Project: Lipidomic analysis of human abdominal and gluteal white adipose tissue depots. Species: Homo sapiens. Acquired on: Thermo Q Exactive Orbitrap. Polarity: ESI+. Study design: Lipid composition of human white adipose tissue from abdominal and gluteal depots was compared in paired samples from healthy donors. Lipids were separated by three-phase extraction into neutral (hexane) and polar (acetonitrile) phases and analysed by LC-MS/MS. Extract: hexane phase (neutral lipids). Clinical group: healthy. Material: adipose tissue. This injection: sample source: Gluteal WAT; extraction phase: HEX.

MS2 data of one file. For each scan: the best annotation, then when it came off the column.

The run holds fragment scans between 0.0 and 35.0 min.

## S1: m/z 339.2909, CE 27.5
strong (>30%): 69.0707 [C5H9+] 81.0706 [C6H9+] 83.0862 [C6H11+] 95.0862 [C7H11+] 97.1018 [C7H13+] 109.1018 [C8H13+] 121.1018 135.1173 339.2900 [C21H39O3+ (precursor)]
medium (5-30%): 55.0551 [C4H7+] 57.0345 [C3H5O+] 57.0708 [C4H9+] 67.0551 [C5H7+] 71.0863 [C5H11+] 85.1019 [C6H13+] 93.0706 [C7H9+] 96.9630 97.0654 [C6H9O+] 99.0811 [C6H11O+] 107.0860 [C8H11+] 111.0810 [C7H11O+] 111.1172 [C8H15+] 123.1172 125.0966 [C8H13O+] 137.1328 139.1123 [C9H15O+] 149.1330 153.1276 [C10H17O+] 163.1483 [C12H19+] 279.2329 [C18H31O2+]
weak (<5%): 79.0550 [C6H7+] 85.0655 [C5H9O+] 125.1327 [C9H17+] 165.1643 [C12H21+] 247.2426 [C18H31+] 265.2536 [C18H33O+]
Result: Ion C21H39O3+, likely [M+H-H2O]+ of C21H40O4; structure open. Confidence 0.97. tR 22.7 min.

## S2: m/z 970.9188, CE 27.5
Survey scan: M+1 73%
strong (>30%): 603.5361 [C39H71O4+]
medium (5-30%): 69.0707 [C5H9+] 71.0864 [C5H11+] 81.0706 [C6H9+] 83.0862 [C6H11+] 85.1019 [C6H13+] 95.0862 [C7H11+] 97.1018 [C7H13+] 109.1017 [C8H13+] 111.1174 [C8H15+] 121.1016 123.1173 135.1172 149.1328 247.2425 [C18H31+] 265.2531 [C18H33O+] 350.3788 [C24H48N+]
weak (<5%): 79.0550 93.0706 [C7H9+] 107.0861 [C8H11+] 137.1329 151.1486 153.1278 163.1485 165.1643 367.2847
Result: Ion formula C63H120NO5+; adduct and structure open. Another ion of the same compound would help confirm this. Confidence 0.94. tR 25.2 min.

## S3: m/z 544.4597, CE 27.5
strong (>30%): 57.0708 [C4H9+] 81.0706 [C6H9+] 90.9773 127.1122 [C8H15O+] 294.8789 355.2853 [C21H39O4+] 383.3161
medium (5-30%): 59.9450 64.0032 71.0864 [C5H11+] 80.9486 83.9612 85.1019 [C6H13+] 95.0862 [C7H11+] 96.9621 96.9650 109.1017 [C8H13+] 114.1399 122.9544 147.1558 155.1433 [C10H19O+] 164.9211 173.1538 [C10H21O2+] 215.1190 313.2752 [C19H37O3+] 340.8711 358.8827 387.6903 400.9305 408.8601 468.9174 500.3234 515.9094
Result: Ion C31H62NO6+, likely [M+NH4]+ of C31H58O6; structure open. Likely class: Glycerolipids. Confidence 0.97. tR 33.1 min.

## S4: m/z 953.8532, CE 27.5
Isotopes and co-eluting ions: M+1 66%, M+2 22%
strong (>30%): 953.8527 [C60H114NaO6+ (precursor)]
medium (5-30%): 95.0862 [C7H11+] 577.5203 599.5023 [C37H68NaO4+] 649.6142 [C40H82NaO4+] 671.5964 [C42H80NaO4+] 675.6299 697.6121 [C44H82NaO4+]
weak (<5%): 67.0551 [C5H7+] 69.0707 [C5H9+] 71.0864 [C5H11+] 81.0707 [C6H9+] 83.0863 [C6H11+] 85.1019 [C6H13+] 96.9630 97.1018 [C7H13+] 105.9799 105.9840 109.1018 [C8H13+] 111.1174 [C8H15+] 121.1016 123.1173 135.1174 137.1330 265.2532 [C18H33O+] 549.4892 563.5060 571.4714 [C35H64NaO4+] 585.4873 [C36H66NaO4+] 591.5378 [C38H71O4+] 605.5513 [C37H74NaO4+] 613.5158 627.5351 [C39H72NaO4+] 647.5987 655.5649 [C41H76NaO4+] 669.5814 [C42H78NaO4+]
Result: Best ion formula, uncertain: C60H114NaO6+. tR 25.1 min.

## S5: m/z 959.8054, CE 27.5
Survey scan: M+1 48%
strong (>30%): 959.8058 [C61H108NaO6+ (precursor)]
medium (5-30%): 81.0706 [C6H9+] 95.0862 [C7H11+] 357.3008 [C21H41O4+] 605.5519 627.5338 [C39H72NaO4+] 653.5512 [C41H74NaO4+] 655.5673 [C41H76NaO4+] 675.5338 [C43H72NaO4+] 677.5494 [C43H74NaO4+]
weak (<5%): 67.0551 [C5H7+] 69.0707 [C5H9+] 71.0863 [C5H11+] 74.0972 83.0863 [C6H11+] 85.1019 [C6H13+] 91.0549 [C7H7+] 93.0706 [C7H9+] 97.1018 [C7H13+] 98.9848 105.0704 [C8H9+] 107.0860 [C8H11+] 109.1018 [C8H13+] 111.1175 [C8H15+] 119.0860 [C9H11+] 121.1017 123.1173 131.0862 [C10H11+] 133.1018 [C10H13+] 135.1172 137.1330 149.1329 199.0372 [C10H8NaO3+] 203.1802 [C15H23+] 265.2531 [C18H33O+] 355.2611
Result: Best ion formula, uncertain: C61H108NaO6+. tR 22.1 min.

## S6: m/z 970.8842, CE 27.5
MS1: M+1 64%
strong (>30%): 69.0707 [C5H9+] 81.0706 [C6H9+] 83.0863 [C6H11+] 95.0862 [C7H11+] 97.1018 [C7H13+] 109.1018 [C8H13+] 121.1017 123.1173 135.1172 601.5206 [C39H69O4+] 671.5990 [C44H79O4+] 673.6146 [C44H81O4+]
medium (5-30%): 71.0863 [C5H11+] 79.0550 [C6H7+] 82.9456 85.1018 [C6H13+] 93.0705 [C7H9+] 107.0861 [C8H11+] 111.1174 [C8H15+] 133.1016 [C10H13+] 137.1328 147.1172 [C11H15+] 149.1329 151.1486 [C11H19+] 161.1329 [C12H17+] 163.1484 [C12H19+] 175.1487 [C13H19+] 245.2270 [C18H29+] 247.2425 [C18H31+] 263.2375 [C18H31O+] 265.2531 [C18H33O+] 335.3314 339.2902 [C21H39O3+] 603.5358 657.5847 [C43H77O4+] 885.7810 [C56H103NO6+•]
Result: Ion formula C62H116NO6+; adduct and structure open. Confidence 0.92. tR 22.9 min.
